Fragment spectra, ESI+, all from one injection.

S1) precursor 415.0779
383.0516 75 C19H15N2O3S2+ loss of CH4O
264.0144 10 C12H10NO2S2+
236.0196 61 C11H10NOS2+
232.0426 5 C12H10NO2S+
230.0269 34 C12H8NO2S+
208.0425 31 C10H10NO2S+
206.0269 22 C10H8NO2S+
190.0319 100 C10H8NOS+
178.0320 8 C9H8NOS+
137.0055 5 C7H5OS+
120.0443 19 C7H6NO+
116.9826 15 C4H5S2+
Assignment: Ion formula C20H19N2O4S2+; adduct and structure open. Observed at 317 s.

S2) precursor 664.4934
523.4714 100 C33H63O4+
137.1325 5 C10H17+
123.1169 7 C9H15+
111.1170 7 C8H15+
109.1013 12 C8H13+
97.1011 11 C7H13+
95.0855 22 C7H11+
85.1012 8 C6H13+
83.0857 11 C6H11+
81.0701 15 C6H9+
Assignment: Fragments are those of a phosphatidylethanolamine. Mass fits PE 30:0, C35H70NO8P, as [M+H]+. Observed at 323 s.

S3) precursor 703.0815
466.0718 10
381.0362 12
289.0461 17
288.0383 100 C7H14NO9S+
234.0042 9
100.0215 12 C4H6NS+
Assignment: Level 4: C19H30N2O22S2 | [M+H]+. Observed at 324 s.

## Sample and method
Organism: Pseudomonas
Instrument: Q Exactive
Preparation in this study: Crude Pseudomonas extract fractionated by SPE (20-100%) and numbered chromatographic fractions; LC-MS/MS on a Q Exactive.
Fraction: 2
Project: Fractions Pseudomonas
Tags: Bioactivity guided fractionation
